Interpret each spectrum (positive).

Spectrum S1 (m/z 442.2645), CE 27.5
55.019,7.7 "C3H3O+"
57.034,14.8 "C3H5O+"
61.029,14.5 "C2H5O2+"
69.034,36.9 "C4H5O+"
73.029,68.1 "C3H5O2+"
81.034,5.4 "C5H5O+"
85.029,100.0 "C4H5O2+"
87.045,5.3 "C4H7O2+"
91.039,6.8 "C3H7O3+"
97.029,53.4 "C5H5O2+"
99.044,4.8 "C5H7O2+"
109.029,8.7 "C6H5O2+"
115.039,25.8 "C5H7O3+"
127.039,34.1 "C6H7O3+"
133.050,31.5 "C5H9O4+"
145.049,55.7 "C6H9O4+"
163.060,19.4 "C6H11O5+"
165.091,9.5
223.060,6.4 "C11H11O5+"
241.069,6.2
259.080,6.3
Annotation: C19H36O10, seen as [M+NH4]+. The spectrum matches 2-octoxy-6-[[(2S,3R,4S,5R)-3,4,5-trihydroxyoxan-2-yl]oxymethyl]oxane-3,4,5-triol, CCCCCCCCOC1OC(COC2OCC(O)C(O)C2O)C(O)C(O)C1O (MSI level 2). Stereochemistry is not determined. (Lipids and lipid-like molecules > Fatty Acyls).

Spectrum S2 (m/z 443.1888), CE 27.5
67.055,1.9 "C5H7+"
69.071,1.8 "C5H9+"
79.055,1.9 "C6H7+"
81.070,3.3 "C6H9+"
86.097,1.5
95.086,1.6 "C7H11+"
107.086,1.7 "C8H11+"
109.102,1.8 "C8H13+"
121.101,1.6 "C9H13+"
177.164,1.4 "C13H21+"
195.135,1.7
245.062,2.6
289.053,9.5 "C9H14NaO9+"
357.188,3.6 "C16H30NaO7+ (C3H2O3 lost)"
399.198,33.0 "C18H32NaO8+ (CO2 lost)"
400.203,1.8
443.188,100.0 "C19H32NaO10+ precursor"
Annotation: Likely formula C19H32O10 ([M+Na]+, ion C19H32NaO10+). (p = 0.94).

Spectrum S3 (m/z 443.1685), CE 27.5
100.113,2.7
167.070,9.8 "C9H11O3+"
170.154,4.8
175.075,4.0 "C11H11O2+"
182.154,3.5
198.149,3.9
210.149,3.0
217.047,4.7 "C10H10NaO4+"
232.070,57.3 "C11H13NaO4+•"
233.077,4.5
339.123,8.7 "C20H19O5+"
443.167,100.0 "C22H28NaO8+ precursor"
Annotation: Likely formula C22H28O8 ([M+Na]+, ion C22H28NaO8+). (p = 0.99).

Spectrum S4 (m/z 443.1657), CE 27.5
55.019,6.4 "C3H3O+"
69.034,11.2 "C4H5O+"
70.066,4.0 "C4H8N+"
85.029,10.4 "C4H5O2+"
86.097,4.1 "C5H12N+"
87.045,5.0 "C4H7O2+"
97.029,14.0 "C5H5O2+"
109.029,4.1 "C6H5O2+"
115.039,100.0 "C5H7O3+"
127.039,6.4 "C6H7O3+"
133.050,10.2 "C5H9O4+"
145.050,5.4 "C6H9O4+"
259.080,5.8
Annotation: Likely formula C19H23NO10 ([M+NH4]+, ion C19H27N2O10+). (p = 0.99).

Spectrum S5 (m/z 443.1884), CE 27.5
81.070,2.1 "C6H9+"
85.029,2.2 "C4H5O2+"
95.086,1.8 "C7H11+"
109.102,2.0 "C8H13+"
162.055,1.9
165.090,3.8 "C10H13O2+"
195.135,3.3 "C10H20NaO2+"
357.188,8.6 "C16H30NaO7+ (C3H2O3 lost)"
399.198,44.1 "C18H32NaO8+ (CO2 lost)"
400.201,2.8
443.188,100.0 "C19H32NaO10+ precursor"
Annotation: Likely formula C19H32O10 ([M+Na]+, ion C19H32NaO10+). (p = 0.94).

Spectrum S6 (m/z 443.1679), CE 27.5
100.113,3.5
167.070,8.3 "C9H11O3+"
170.154,4.6
175.075,4.7 "C11H11O2+"
182.154,3.3
198.149,3.1
217.047,5.3 "C10H10NaO4+"
232.070,60.4 "C11H13NaO4+•"
233.077,3.6
339.122,8.1
443.168,100.0 "C22H28NaO8+ precursor"
Annotation: Likely formula C22H28O8 ([M+Na]+, ion C22H28NaO8+). (p = 0.99).

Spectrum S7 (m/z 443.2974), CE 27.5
60.056,7.2
69.071,9.3 "C5H9+"
70.066,20.8 "C4H8N+"
86.097,100.0 "C5H12N+"
116.071,8.0 "C5H10NO2+"
128.107,16.4 "C7H14NO+"
156.113,8.7 "C7H14N3O+"
158.092,6.9 "C6H12N3O2+"
175.119,18.5 "C6H15N4O2+"
271.176,9.6 "C12H23N4O3+"
443.297,87.6 "C20H39N6O5+ precursor"
Annotation: Likely formula C20H38N6O5 ([M+H]+, ion C20H39N6O5+). (p = 0.99).
Candidates for C20H38N6O5 [M+H]+, with the chance of each: Leupeptin acid, CC(=O)NC(CC(C)C)C(=O)NC(CC(C)C)C(=O)NC(CCCN=C(N)N)C(=O)O: 0.30; none of these: 0.70

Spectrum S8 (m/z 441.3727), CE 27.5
55.055,22.8 "C4H7+"
57.071,21.6 "C4H9+"
67.055,46.4 "C5H7+"
69.071,62.3 "C5H9+"
79.055,28.6 "C6H7+"
81.071,87.9 "C6H9+"
83.086,28.9 "C6H11+"
87.045,18.5
91.055,38.5 "C7H7+"
93.070,67.2 "C7H9+"
95.086,97.0 "C7H11+"
105.070,68.4 "C8H9+"
107.086,86.1 "C8H11+"
109.102,100.0 "C8H13+"
119.086,68.4 "C9H11+"
121.102,82.1 "C9H13+"
123.117,40.1 "C9H15+"
127.112,19.0
131.085,19.1 "C10H11+"
133.102,52.1 "C10H13+"
135.117,54.6 "C10H15+"
145.101,30.7 "C11H13+"
147.117,62.3 "C11H15+"
149.132,26.5 "C11H17+"
159.117,24.9 "C12H15+"
161.132,32.4 "C12H17+"
165.091,21.5
173.133,18.4 "C13H17+"
175.148,22.5 "C13H19+"
177.128,20.9
187.147,18.4
189.164,29.6 "C14H21+"
201.164,19.4 "C15H21+"
203.179,20.5
215.179,24.4
423.362,68.4
Annotation: Protopanaxatriol, C30H52O4, [M+H-2H2O]+, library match (level 2). SMILES CC(C)=CCCC(C)(O)C1CCC2(C)C1C(O)CC1C3(C)CCC(O)C(C)(C)C3C(O)CC12C. Belongs to Prenol lipids. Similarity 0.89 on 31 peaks.

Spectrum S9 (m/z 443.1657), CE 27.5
55.019,6.4 "C3H3O+"
69.034,11.2 "C4H5O+"
70.066,4.0 "C4H8N+"
85.029,10.4 "C4H5O2+"
86.097,4.1 "C5H12N+"
87.045,5.0 "C4H7O2+"
97.029,14.0 "C5H5O2+"
109.029,4.1 "C6H5O2+"
115.039,100.0 "C5H7O3+"
127.039,6.4 "C6H7O3+"
133.050,10.2 "C5H9O4+"
145.050,5.4 "C6H9O4+"
259.080,5.8
Annotation: Likely formula C19H23NO10 ([M+NH4]+, ion C19H27N2O10+). (p = 0.99).

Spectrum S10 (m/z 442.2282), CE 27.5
55.019,10.0 "C3H3O+"
57.034,18.9 "C3H5O+"
61.029,16.6 "C2H5O2+"
69.034,33.4 "C4H5O+"
73.029,100.0 "C3H5O2+"
81.034,5.4 "C5H5O+"
85.029,78.0 "C4H5O2+"
87.045,4.0 "C4H7O2+"
91.040,4.0 "C3H7O3+"
95.086,6.2
97.029,55.8 "C5H5O2+"
99.045,5.3 "C5H7O2+"
109.029,6.6 "C6H5O2+"
113.096,5.4 "C7H13O+"
115.039,33.4 "C5H7O3+"
127.039,25.4 "C6H7O3+"
133.049,43.0 "C5H9O4+"
144.066,4.0
145.049,41.7 "C6H9O4+"
150.076,4.2 "C5H12NO4+"
162.076,4.6
163.060,11.4 "C6H11O5+"
180.087,5.8 "C6H14NO5+"
223.060,4.3 "C11H11O5+"
241.071,6.9 "C11H13O6+"
259.082,4.3
Annotation: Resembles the [M+NH4]+ spectrum of 3-Hexenylvicianoside (CCC=CCCOC1OC(COC2OCC(O)C(O)C2O)C(O)C(O)C1O, m/z 412.2177); the precursor differs by +CH2O. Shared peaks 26, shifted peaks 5. So [M+NH4]+ of C18H32O11. Treat the relationship as a lead only.

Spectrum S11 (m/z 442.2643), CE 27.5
55.019,8.9 "C3H3O+"
57.034,18.1 "C3H5O+"
61.029,18.3 "C2H5O2+"
69.034,30.5 "C4H5O+"
73.029,66.5 "C3H5O2+"
81.034,4.5 "C5H5O+"
85.029,100.0 "C4H5O2+"
91.039,4.1 "C3H7O3+"
97.029,48.7 "C5H5O2+"
99.044,4.4 "C5H7O2+"
109.029,8.5 "C6H5O2+"
115.039,22.2 "C5H7O3+"
127.039,31.2 "C6H7O3+"
133.049,34.4 "C5H9O4+"
145.049,50.5 "C6H9O4+"
163.060,22.4 "C6H11O5+"
223.059,5.9 "C11H11O5+"
241.071,4.5 "C11H13O6+"
259.082,4.7
Annotation: Neutral formula C19H36O10 ([M+NH4]+); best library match 2-octoxy-6-[[(2S,3R,4S,5R)-3,4,5-trihydroxyoxan-2-yl]oxymethyl]oxane-3,4,5-triol, SMILES CCCCCCCCOC1OC(COC2OCC(O)C(O)C2O)C(O)C(O)C1O. Stereochemistry is not determined. (Lipids and lipid-like molecules / Fatty Acyls).

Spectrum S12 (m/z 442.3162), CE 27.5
55.055,18.8 "C4H7+"
56.050,12.3 "C3H6N+"
67.055,40.2 "C5H7+"
69.071,34.3 "C5H9+"
74.061,40.5 "C3H8NO+"
79.055,19.1 "C6H7+"
81.070,100.0 "C6H9+"
83.050,8.1 "C5H7O+"
83.086,13.0 "C6H11+"
85.065,7.5 "C5H9O+"
91.054,9.1 "C7H7+"
93.070,35.7 "C7H9+"
95.050,6.7 "C6H7O+"
95.086,77.8 "C7H11+"
97.102,10.4 "C7H13+"
99.081,7.9 "C6H11O+"
102.055,20.0 "C4H8NO2+"
105.070,16.4 "C8H9+"
107.086,44.2 "C8H11+"
109.101,58.7 "C8H13+"
111.044,8.8 "C6H7O2+"
111.117,6.5 "C8H15+"
119.086,14.0 "C9H11+"
120.066,89.0 "C4H10NO3+"
121.101,35.4 "C9H13+"
123.117,30.0 "C9H15+"
125.060,9.3 "C7H9O2+"
133.101,10.5 "C10H13+"
135.117,21.3 "C10H15+"
137.132,9.4 "C10H17+"
147.116,8.2 "C11H15+"
149.132,22.0 "C11H17+"
161.132,7.1 "C12H17+"
163.148,11.6 "C12H19+"
177.164,6.7 "C13H21+"
424.305,13.7 "C24H42NO5+ (H2O lost)"
Annotation: Likely formula C24H43NO6 ([M+H]+, ion C24H44NO6+). (p = 0.72).

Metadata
Study organism: Clematis chinensis
Acquired on: Q Exactive
Dataset: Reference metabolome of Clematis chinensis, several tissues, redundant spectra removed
